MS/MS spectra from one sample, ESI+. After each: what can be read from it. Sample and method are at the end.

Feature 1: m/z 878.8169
605.5510 999 C39H73O4+
579.5349 908 C37H71O4+
577.5197 999 C37H69O4+
267.2683 67 C18H35O+
265.2529 140 C18H33O+
247.2423 49 C18H31+
239.2374 93 C16H31O+
137.1327 51 C10H17+
123.1170 75 C9H15+
121.1013 49 C9H13+
111.1169 52 C8H15+
109.1011 130 C8H13+
97.1011 76 C7H13+
95.0854 159 C7H11+
ID: Level 3: TG 52:1 | C55H104O6 | [M+NH4]+. Elutes at 28.4 min.

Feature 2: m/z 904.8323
631.5665 110 C41H75O4+
607.5675 44 C39H75O4+
605.5509 999 C39H73O4+
603.5353 562 C39H71O4+
577.5193 92 C37H69O4+
265.2528 159 C18H33O+
247.2423 49 C18H31+
135.1170 66 C10H15+
123.1170 47 C9H15+
121.1012 64 C9H13+
111.1167 38
109.1012 76 C8H13+
97.1010 56 C7H13+
95.0854 111 C7H11+
ID: Lipid: TG 54:2 (C57H106O6, [M+NH4]+). Elutes at 28.5 min.

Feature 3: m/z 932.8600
659.5895 104
635.5917 178
633.5785 999
632.5691 407
631.5593 312
630.5547 152
605.5515 199 C39H73O4+
604.5327 159
603.5314 350
265.2537 167 C18H33O+
121.1014 115 C9H13+
109.1013 199 C8H13+
97.1010 118 C7H13+
95.0856 190 C7H11+
ID: Lipid: TG 56:2 (C59H110O6, [M+NH4]+). Elutes at 28.5 min.

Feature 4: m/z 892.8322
620.5714 168
619.5667 257 C40H75O4+
606.5555 651
605.5509 918 C39H73O4+
594.5545 658
593.5509 999 C38H73O4+
592.5392 712
591.5357 889 C38H71O4+
577.5215 109 C37H69O4+
265.2532 148 C18H33O+
123.1170 154 C9H15+
109.1014 300 C8H13+
97.1009 166 C7H13+
95.0853 347 C7H11+
ID: Lipid: TG 53:1 (C56H106O6, [M+NH4]+). Sum composition; the individual chains are not resolved. Elutes at 28.5 min.

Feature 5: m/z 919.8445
646.5840 157
632.5693 310
620.5701 999
619.5670 489 C40H75O4+
618.5538 356
617.5511 154 C40H73O4+
606.5546 357
605.5504 156 C39H73O4+
604.5369 208
592.5388 353
591.5361 196 C38H71O4+
265.2524 170 C18H33O+
109.1011 207 C8H13+
95.0853 272 C7H11+
ID: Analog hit: TG 53:2 | [M+NH4]+ | delta +29.0265 | +CH3N. That gives C57H107NO6 ([M+NH4]+). The scaffold is a hypothesis. Elutes at 28.5 min.

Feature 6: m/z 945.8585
648.6008 325
647.5973 210 C42H79O4+
646.5855 999
645.5818 456 C42H77O4+
632.5690 238
618.5548 271
604.5430 255 C39H72O4+•
603.5385 182
602.5226 169
135.1169 182 C10H15+
121.1017 223 C9H13+
109.1013 259 C8H13+
97.1012 184 C7H13+
95.0856 319 C7H11+
ID: Tentative composition C59H113N2O6+. Another ion of the same compound would help confirm this. Elutes at 28.5 min.

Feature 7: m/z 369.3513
369.3520 999 C27H45+ precursor
259.2425 53 C19H31+
257.2268 50 C19H29+
243.2110 58 C18H27+
215.1799 54 C16H23+
203.1797 43 C15H23+
189.1640 47 C14H21+
175.1485 61 C13H19+
161.1327 138 C12H17+
149.1327 59 C11H17+
147.1171 131 C11H15+
135.1170 102 C10H15+
109.1012 62 C8H13+
95.0854 45 C7H11+
ID: The ion is C27H45+. Likely class: Steroids and steroid derivatives. Elutes at 28.6 min.

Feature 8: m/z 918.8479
645.5825 156 C42H77O4+
631.5662 267 C41H75O4+
619.5668 999 C40H75O4+
617.5509 378 C40H73O4+
605.5510 380 C39H73O4+
603.5353 204 C39H71O4+
591.5359 322 C38H71O4+
265.2528 175 C18H33O+
135.1170 116 C10H15+
123.1169 106 C9H15+
121.1013 102 C9H13+
109.1012 179 C8H13+
97.1011 125 C7H13+
95.0854 228 C7H11+
ID: triacylglycerol; TG 55:2; C58H108O6; [M+NH4]+. Sum composition; the individual chains are not resolved. Elutes at 28.6 min.

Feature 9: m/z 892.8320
619.5668 306 C40H75O4+
605.5509 859 C39H73O4+
593.5505 930 C38H73O4+
591.5357 999 C38H71O4+
579.5349 108 C37H71O4+
577.5193 118 C37H69O4+
267.2690 69 C18H35O+
265.2527 145 C18H33O+
135.1170 69 C10H15+
123.1170 93 C9H15+
111.1168 74 C8H15+
109.1012 162 C8H13+
97.1010 112 C7H13+
95.0854 212 C7H11+
ID: Level 3: TG 53:1 | C56H106O6 | [M+NH4]+. Only the total of carbons and double bonds is known. Elutes at 28.6 min.

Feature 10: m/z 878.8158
605.5504 959 C39H73O4+
604.5403 64
579.5338 999 C37H71O4+
578.5234 128
577.5195 949 C37H69O4+
267.2690 59 C18H35O+
265.2527 154 C18H33O+
239.2372 100 C16H31O+
135.1171 65 C10H15+
123.1170 91 C9H15+
121.1012 65 C9H13+
109.1012 150 C8H13+
97.1010 96 C7H13+
95.0854 187 C7H11+
ID: triacylglycerol; TG 52:1; C55H104O6; [M+NH4]+. Sum composition; the individual chains are not resolved. Elutes at 28.6 min.

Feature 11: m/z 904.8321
631.5661 121 C41H75O4+
607.5657 80 C39H75O4+
605.5504 999 C39H73O4+
603.5349 561 C39H71O4+
577.5190 114 C37H69O4+
341.3055 55 C21H41O3+
265.2526 167 C18H33O+
247.2424 69 C18H31+
135.1169 90 C10H15+
123.1169 64 C9H15+
121.1013 86 C9H13+
109.1012 115 C8H13+
97.1010 82 C7H13+
95.0853 159 C7H11+
ID: triacylglycerol; TG 54:2; C57H106O6; [M+NH4]+. Elutes at 28.7 min.

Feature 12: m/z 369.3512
369.3520 999 C27H45+ precursor
259.2424 57 C19H31+
257.2267 46 C19H29+
243.2110 60 C18H27+
215.1798 50 C16H23+
203.1797 44 C15H23+
189.1641 48 C14H21+
175.1484 67 C13H19+
161.1327 145 C12H17+
149.1327 66 C11H17+
147.1171 133 C11H15+
135.1170 100 C10H15+
109.1012 63 C8H13+
95.0854 45 C7H11+
ID: The ion is C27H45+. Likely class: Steroids and steroid derivatives. Elutes at 28.8 min.

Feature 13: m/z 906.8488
882.6819 44
633.5825 221 C41H77O4+
625.5140 91
607.5664 539 C39H75O4+
605.5507 999 C39H73O4+
603.5339 86
579.5305 65
577.5132 66
267.2651 45
265.2526 89 C18H33O+
123.1172 59 C9H15+
109.1013 163 C8H13+
97.1012 69 C7H13+
95.0852 119 C7H11+
ID: triacylglycerol; TG 54:1; C57H108O6; [M+NH4]+. Sum composition; the individual chains are not resolved. Elutes at 28.8 min.

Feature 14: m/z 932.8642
660.6012 390
659.5977 366 C43H79O4+
634.5862 983
633.5820 999 C41H77O4+
632.5699 455
631.5658 425 C41H75O4+
606.5549 439
605.5509 487 C39H73O4+
603.5360 184 C39H71O4+
578.5229 358
577.5195 400 C37H69O4+
265.2529 241 C18H33O+
109.1012 230 C8H13+
95.0854 318 C7H11+
ID: Level 3: TG 56:2 | C59H110O6 | [M+NH4]+. Elutes at 28.8 min.

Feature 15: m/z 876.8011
603.5344 541 C39H71O4+
578.5237 56
577.5190 999 C37H69O4+
575.5051 42 C37H67O4+
339.2894 37
265.2528 153 C18H33O+
247.2423 50 C18H31+
239.2371 54 C16H31O+
135.1170 65 C10H15+
123.1169 39
121.1013 60 C9H13+
109.1012 80 C8H13+
97.1010 49 C7H13+
95.0854 109 C7H11+
ID: Lipid: TG 52:2 (C55H102O6, [M+NH4]+). Elutes at 28.8 min.

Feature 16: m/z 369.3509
369.3517 999 C27H45+ precursor
259.2421 55 C19H31+
257.2266 42 C19H29+
243.2108 59 C18H27+
215.1796 51 C16H23+
203.1797 45 C15H23+
189.1638 46 C14H21+
175.1482 67 C13H19+
161.1326 146 C12H17+
149.1326 62 C11H17+
147.1169 131 C11H15+
135.1169 106 C10H15+
109.1011 60 C8H13+
95.0853 43 C7H11+
ID: The ion is C27H45+. Likely class: Steroids and steroid derivatives. Possibly formed in the source. Elutes at 28.9 min.

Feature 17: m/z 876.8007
603.5345 559 C39H71O4+
577.5189 999 C37H69O4+
575.5052 44 C37H67O4+
339.2891 32
265.2527 154 C18H33O+
247.2421 50 C18H31+
239.2373 52 C16H31O+
149.1326 32
135.1170 58 C10H15+
123.1169 43 C9H15+
121.1012 56 C9H13+
109.1012 71 C8H13+
97.1010 48 C7H13+
95.0853 97 C7H11+
ID: Lipid: TG 52:2 (C55H102O6, [M+NH4]+). Sum composition; the individual chains are not resolved. Elutes at 28.9 min.

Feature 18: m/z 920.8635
675.6284 170 C44H83O4+
647.5972 762 C42H79O4+
633.5816 243 C41H77O4+
621.5815 999 C40H77O4+
619.5665 550 C40H75O4+
605.5503 266 C39H73O4+
591.5355 210 C38H71O4+
577.5191 484 C37H69O4+
549.4875 242 C35H65O4+
265.2528 153 C18H33O+
123.1169 130 C9H15+
109.1012 217 C8H13+
97.1010 147 C7H13+
95.0854 281 C7H11+
ID: Lipid: TG 55:1 (C58H110O6, [M+NH4]+). Sum composition; the individual chains are not resolved. Elutes at 29.1 min.

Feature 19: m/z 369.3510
369.3516 999 C27H45+ precursor
287.2735 46 C21H35+ loss of C6H10
259.2422 52 C19H31+
257.2263 52 C19H29+
243.2109 57 C18H27+
215.1796 51 C16H23+
203.1796 45 C15H23+
189.1638 54 C14H21+
175.1482 65 C13H19+
161.1326 146 C12H17+
149.1325 60 C11H17+
147.1169 135 C11H15+
135.1169 99 C10H15+
109.1011 63 C8H13+
ID: The ion is C27H45+. Likely class: Steroids and steroid derivatives. Elutes at 29.1 min.

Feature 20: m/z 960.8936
943.7664 474
925.8008 115
689.6376 78
687.6368 690
663.7043 25
661.6134 999 C43H81O4+
659.6566 213
633.6122 50
631.5944 26
605.5285 186
603.5379 215
577.5306 661
575.5291 55
549.5641 44
ID: The ion is C61H118NO6+. Likely class: Glycerolipids. Elutes at 29.2 min.

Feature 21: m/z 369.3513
369.3520 999 C27H45+ precursor
259.2423 56 C19H31+
243.2109 54 C18H27+
233.2267 46 C17H29+
215.1799 52 C16H23+
203.1797 45 C15H23+
189.1641 50 C14H21+
175.1484 66 C13H19+
161.1328 136 C12H17+
149.1327 63 C11H17+
147.1171 130 C11H15+
135.1170 102 C10H15+
109.1012 59 C8H13+
95.0854 45 C7H11+
ID: The ion is C27H45+. Likely class: Steroids and steroid derivatives. Elutes at 29.3 min.

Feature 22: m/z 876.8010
603.5345 540 C39H71O4+
577.5190 999 C37H69O4+
575.5054 40 C37H67O4+
265.2528 163 C18H33O+
247.2424 48 C18H31+
239.2373 53 C16H31O+
149.1325 31
135.1170 60 C10H15+
123.1169 41 C9H15+
121.1013 52 C9H13+
111.1168 30
109.1012 71 C8H13+
97.1010 48 C7H13+
95.0854 94 C7H11+
ID: [M+NH4]+ of TG 52:2, C55H102O6 (rule-based lipid annotation). Sum composition; the individual chains are not resolved. Elutes at 29.3 min.

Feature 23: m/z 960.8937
689.6447 144 C45H85O4+
687.6287 614 C45H83O4+
663.6291 548 C43H83O4+
662.6169 141
661.6138 999 C43H81O4+
659.5975 201 C43H79O4+
603.5348 459 C39H71O4+
577.5190 214 C37H69O4+
575.5037 577 C37H67O4+
265.2529 161 C18H33O+
123.1170 136 C9H15+
109.1012 190 C8H13+
97.1010 129 C7H13+
95.0854 269 C7H11+
ID: Level 3: TG 58:2 | C61H114O6 | [M+NH4]+. Only the total of carbons and double bonds is known. Elutes at 29.3 min.

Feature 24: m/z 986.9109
713.6412 127
691.6625 285 C45H87O4+
689.6431 758 C45H85O4+
687.6268 854 C45H83O4+
685.6163 148
601.5192 999 C39H69O4+
573.4831 132
265.2546 156
263.2366 109 C18H31O+
135.1174 111 C10H15+
123.1169 158 C9H15+
109.1010 196 C8H13+
97.1013 123 C7H13+
95.0852 305 C7H11+
ID: Level 3: TG 60:3 | C63H116O6 | [M+NH4]+. Only the total of carbons and double bonds is known. Elutes at 29.4 min.

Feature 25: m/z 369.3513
369.3519 999 C27H45+ precursor
259.2423 53 C19H31+
257.2266 48 C19H29+
243.2109 56 C18H27+
215.1798 50 C16H23+
203.1797 45 C15H23+
189.1641 49 C14H21+
175.1483 72 C13H19+
161.1327 146 C12H17+
149.1326 64 C11H17+
147.1171 135 C11H15+
135.1170 99 C10H15+
109.1011 60 C8H13+
95.0853 45 C7H11+
ID: The ion is C27H45+. Likely class: Steroids and steroid derivatives. Elutes at 29.4 min.

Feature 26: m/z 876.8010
603.5342 535 C39H71O4+
577.5187 999 C37H69O4+
575.5043 46 C37H67O4+
339.2892 35
265.2526 157 C18H33O+
247.2422 55 C18H31+
239.2372 54 C16H31O+
149.1326 35
135.1170 65 C10H15+
123.1169 41 C9H15+
121.1012 66 C9H13+
109.1011 74 C8H13+
97.1010 52 C7H13+
95.0853 101 C7H11+
ID: triacylglycerol; TG 52:2; C55H102O6; [M+NH4]+. Sum composition; the individual chains are not resolved. Elutes at 29.4 min.

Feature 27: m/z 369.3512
369.3519 999 C27H45+ precursor
259.2424 54 C19H31+
257.2269 47 C19H29+
243.2110 58 C18H27+
233.2266 45 C17H29+
215.1797 49 C16H23+
203.1797 44 C15H23+
175.1483 67 C13H19+
161.1327 146 C12H17+
149.1327 58 C11H17+
147.1171 136 C11H15+
135.1170 102 C10H15+
109.1012 58 C8H13+
95.0854 44 C7H11+
ID: The ion is C27H45+. Likely class: Steroids and steroid derivatives. Elutes at 29.6 min.

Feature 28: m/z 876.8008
603.5343 520 C39H71O4+
577.5188 999 C37H69O4+
575.5045 42 C37H67O4+
339.2896 37
265.2527 170 C18H33O+
247.2422 57 C18H31+
239.2374 52 C16H31O+
149.1328 32
135.1170 62 C10H15+
123.1169 39
121.1013 58 C9H13+
109.1011 79 C8H13+
97.1010 50 C7H13+
95.0853 98 C7H11+
ID: Lipid: TG 52:2 (C55H102O6, [M+NH4]+). Only the total of carbons and double bonds is known. Elutes at 29.6 min.

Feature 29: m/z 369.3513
369.3519 999 C27H45+ precursor
259.2425 59 C19H31+
257.2267 43 C19H29+
243.2110 61 C18H27+
233.2266 44 C17H29+
215.1798 49 C16H23+
189.1641 45 C14H21+
175.1484 69 C13H19+
161.1327 142 C12H17+
149.1327 56 C11H17+
147.1171 138 C11H15+
135.1170 101 C10H15+
109.1012 60 C8H13+
95.0854 44 C7H11+
ID: The ion is C27H45+. Likely class: Steroids and steroid derivatives. Elutes at 29.7 min.

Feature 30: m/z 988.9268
715.6574 85 C47H87O4+
691.6600 134 C45H87O4+
689.6434 999 C45H85O4+
687.6282 119 C45H83O4+
603.5341 555 C39H71O4+
575.5011 60
265.2525 153 C18H33O+
247.2424 62 C18H31+
135.1167 50 C10H15+
123.1167 45 C9H15+
121.1012 56 C9H13+
109.1011 95 C8H13+
97.1009 83 C7H13+
95.0852 107 C7H11+
ID: triacylglycerol; TG 60:2; C63H118O6; [M+NH4]+. Elutes at 29.8 min.

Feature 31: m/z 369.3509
369.3520 999 C27H45+ precursor
259.2424 56 C19H31+
257.2268 46 C19H29+
243.2111 58 C18H27+
215.1799 50 C16H23+
203.1797 47 C15H23+
189.1642 52 C14H21+
175.1485 62 C13H19+
161.1328 135 C12H17+
149.1327 59 C11H17+
147.1172 129 C11H15+
135.1170 102 C10H15+
109.1012 58 C8H13+
95.0854 45 C7H11+
ID: The ion is C27H45+. Likely class: Steroids and steroid derivatives. Elutes at 29.9 min.

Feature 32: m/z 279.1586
252.2390 10
223.1690 11
149.0234 999 C8H5O3+
137.0966 11
ID: Likely formula C16H22O4 ([M+H]+, ion C16H23O4+). Likely class: Benzene and substituted derivatives. Elutes at 30.0 min.
Possible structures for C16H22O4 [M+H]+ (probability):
  Dibutyl phthalate, CCCCOC(=O)c1ccccc1C(=O)OCCCC, p=0.30
  Diisobutyl phthalate, CC(C)COC(=O)c1ccccc1C(=O)OCC(C)C, p=0.05
  Octyl hydrogen phthalate, CCCCCCCCOC(=O)c1ccccc1C(=O)O, p=0.04
  not listed, p=0.61

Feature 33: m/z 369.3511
369.3517 999 C27H45+ precursor
259.2422 58 C19H31+
257.2265 49 C19H29+
243.2108 53 C18H27+
233.2265 43 C17H29+
215.1798 50 C16H23+
203.1796 43 C15H23+
189.1640 47 C14H21+
175.1483 63 C13H19+
161.1326 130 C12H17+
149.1325 54 C11H17+
147.1171 120 C11H15+
135.1170 100 C10H15+
109.1012 61 C8H13+
ID: The ion is C27H45+. Likely class: Steroids and steroid derivatives. Elutes at 30.1 min.

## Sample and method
Species: Homo sapiens
Instrument: LTQ Velos ETD
Study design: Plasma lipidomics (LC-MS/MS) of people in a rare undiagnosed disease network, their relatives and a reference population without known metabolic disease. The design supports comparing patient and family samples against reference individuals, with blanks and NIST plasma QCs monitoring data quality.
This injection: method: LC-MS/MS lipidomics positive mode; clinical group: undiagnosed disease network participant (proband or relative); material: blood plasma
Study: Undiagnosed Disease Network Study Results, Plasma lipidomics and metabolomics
